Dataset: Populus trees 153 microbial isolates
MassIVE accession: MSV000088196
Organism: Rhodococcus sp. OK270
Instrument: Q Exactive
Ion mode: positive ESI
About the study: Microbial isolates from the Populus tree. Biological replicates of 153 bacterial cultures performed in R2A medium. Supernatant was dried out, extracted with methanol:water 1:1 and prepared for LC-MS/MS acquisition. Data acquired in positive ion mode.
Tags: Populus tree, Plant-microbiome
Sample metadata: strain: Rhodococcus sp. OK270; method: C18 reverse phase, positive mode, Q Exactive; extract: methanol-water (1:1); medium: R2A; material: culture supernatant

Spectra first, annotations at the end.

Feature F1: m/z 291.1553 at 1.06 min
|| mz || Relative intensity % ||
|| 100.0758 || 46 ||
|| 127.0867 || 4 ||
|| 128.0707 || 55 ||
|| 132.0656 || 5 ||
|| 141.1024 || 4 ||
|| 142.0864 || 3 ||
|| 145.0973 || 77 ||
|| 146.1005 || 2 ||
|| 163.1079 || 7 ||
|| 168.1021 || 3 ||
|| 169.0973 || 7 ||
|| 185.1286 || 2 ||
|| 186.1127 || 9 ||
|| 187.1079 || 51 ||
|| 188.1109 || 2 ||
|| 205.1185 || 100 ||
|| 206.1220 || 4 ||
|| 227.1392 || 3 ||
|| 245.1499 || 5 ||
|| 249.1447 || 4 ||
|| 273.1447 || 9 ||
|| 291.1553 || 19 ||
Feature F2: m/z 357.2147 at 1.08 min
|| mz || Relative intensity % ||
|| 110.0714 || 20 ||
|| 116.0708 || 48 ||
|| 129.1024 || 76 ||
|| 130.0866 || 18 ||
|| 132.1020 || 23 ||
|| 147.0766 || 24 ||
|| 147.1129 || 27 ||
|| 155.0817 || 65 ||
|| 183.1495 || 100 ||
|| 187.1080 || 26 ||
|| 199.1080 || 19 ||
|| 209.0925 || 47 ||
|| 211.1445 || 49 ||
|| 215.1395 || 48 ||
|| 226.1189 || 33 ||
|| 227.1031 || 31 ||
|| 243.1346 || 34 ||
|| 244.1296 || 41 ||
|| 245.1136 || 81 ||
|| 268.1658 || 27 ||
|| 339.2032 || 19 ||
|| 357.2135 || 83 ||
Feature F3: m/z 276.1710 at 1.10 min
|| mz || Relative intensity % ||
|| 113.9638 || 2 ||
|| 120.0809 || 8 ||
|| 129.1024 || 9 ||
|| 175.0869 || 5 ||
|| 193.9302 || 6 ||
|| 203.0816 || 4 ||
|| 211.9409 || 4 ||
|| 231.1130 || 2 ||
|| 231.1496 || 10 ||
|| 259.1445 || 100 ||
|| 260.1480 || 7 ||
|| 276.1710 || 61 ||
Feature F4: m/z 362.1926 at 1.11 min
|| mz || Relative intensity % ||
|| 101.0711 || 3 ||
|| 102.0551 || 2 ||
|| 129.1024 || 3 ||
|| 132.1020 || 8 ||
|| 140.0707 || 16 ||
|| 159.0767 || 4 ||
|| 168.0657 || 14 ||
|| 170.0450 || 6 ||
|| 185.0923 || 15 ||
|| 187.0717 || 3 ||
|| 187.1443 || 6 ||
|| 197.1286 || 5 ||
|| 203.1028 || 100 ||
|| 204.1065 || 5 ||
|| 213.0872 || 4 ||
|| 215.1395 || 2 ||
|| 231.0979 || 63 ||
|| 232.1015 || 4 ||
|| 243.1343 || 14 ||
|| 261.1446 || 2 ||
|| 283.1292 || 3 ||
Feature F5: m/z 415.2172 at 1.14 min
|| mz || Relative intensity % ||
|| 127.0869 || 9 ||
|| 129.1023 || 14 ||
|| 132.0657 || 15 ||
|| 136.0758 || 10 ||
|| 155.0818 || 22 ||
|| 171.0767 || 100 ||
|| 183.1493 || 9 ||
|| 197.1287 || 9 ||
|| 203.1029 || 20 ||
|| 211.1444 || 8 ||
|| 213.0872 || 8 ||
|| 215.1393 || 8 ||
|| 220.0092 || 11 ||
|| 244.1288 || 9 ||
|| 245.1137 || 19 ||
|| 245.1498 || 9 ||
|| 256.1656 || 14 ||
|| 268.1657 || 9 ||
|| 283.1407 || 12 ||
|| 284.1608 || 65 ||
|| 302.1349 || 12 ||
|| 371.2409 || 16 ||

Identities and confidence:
F1 (291.1553): The ion is C12H23N2O6+.
Peak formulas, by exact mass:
291.1553 C12H23N2O6+ (precursor)
273.1447 C12H21N2O5+
245.1499 C11H21N2O4+
205.1185 C8H17N2O4+
187.1079 C8H15N2O3+
186.1127 C9H16NO3+
169.0973 C8H13N2O2+
163.1079 C6H15N2O3+
145.0973 C6H13N2O2+
141.1024 C7H13N2O+
132.0656 C5H10NO3+
128.0707 C6H10NO2+
100.0758 C5H10NO+
F2 (357.2147): C16H29N4O5+; most likely C16H28N4O5 as [M+H]+. No structure assigned. Confidence 0.98.
Peak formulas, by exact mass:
357.2135 C16H29N4O5+ (precursor)
339.2032 C16H27N4O4+
268.1658 C13H22N3O3+
245.1136 C10H17N2O5+
244.1296 C10H18N3O4+
243.1346 C11H19N2O4+
227.1031 C10H15N2O4+
226.1189 C10H16N3O3+
215.1395 C10H19N2O3+
211.1445 C11H19N2O2+
209.0925 C10H13N2O3+
199.1080 C9H15N2O3+
187.1080 C8H15N2O3+
183.1495 C10H19N2O+
155.0817 C7H11N2O2+
147.1129 C6H15N2O2+
147.0766 C5H11N2O3+
132.1020 C6H14NO2+
130.0866 C6H12NO2+
116.0708 C5H10NO2+
110.0714 C5H8N3+
F3 (276.1710): C15H22N3O2+; most likely C15H21N3O2 as [M+H]+. No structure assigned. Class: Carboxylic acids and derivatives.
Structure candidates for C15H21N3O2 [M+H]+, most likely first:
3-(4-aminobutyl)-6-benzylpiperazine-2,5-dione, NCCCCC1NC(=O)C(Cc2ccccc2)NC1=O, p=0.39
something else, p=0.61
Peak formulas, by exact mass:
276.1710 C15H22N3O2+ (precursor)
259.1445 C15H19N2O2+
231.1496 C14H19N2O+
203.0816 C11H11N2O2+
175.0869 C10H11N2O+
F4 (362.1926): C15H28N3O7+; most likely C15H27N3O7 as [M+H]+. No structure assigned. Confidence 1.00.
Peak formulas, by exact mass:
243.1343 C11H19N2O4+
231.0979 C9H15N2O5+
213.0872 C9H13N2O4+
203.1028 C8H15N2O4+
197.1286 C10H17N2O2+
187.1443 C9H19N2O2+
185.0923 C8H13N2O3+
170.0450 C7H8NO4+
168.0657 C8H10NO3+
159.0767 C6H11N2O3+
140.0707 C7H10NO2+
132.1020 C6H14NO2+
F5 (415.2172): C18H31N4O7+; most likely C18H30N4O7 as [M+H]+. No structure assigned.
Peak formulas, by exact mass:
302.1349 C12H20N3O6+
284.1608 C13H22N3O4+
283.1407 C12H19N4O4+
268.1657 C13H22N3O3+
256.1656 C12H22N3O3+
245.1498 C11H21N2O4+
245.1137 C10H17N2O5+
244.1288 C10H18N3O4+
215.1393 C10H19N2O3+
213.0872 C9H13N2O4+
211.1444 C11H19N2O2+
203.1029 C8H15N2O4+
197.1287 C10H17N2O2+
183.1493 C10H19N2O+
171.0767 C7H11N2O3+
155.0818 C7H11N2O2+
132.0657 C5H10NO3+
127.0869 C6H11N2O+
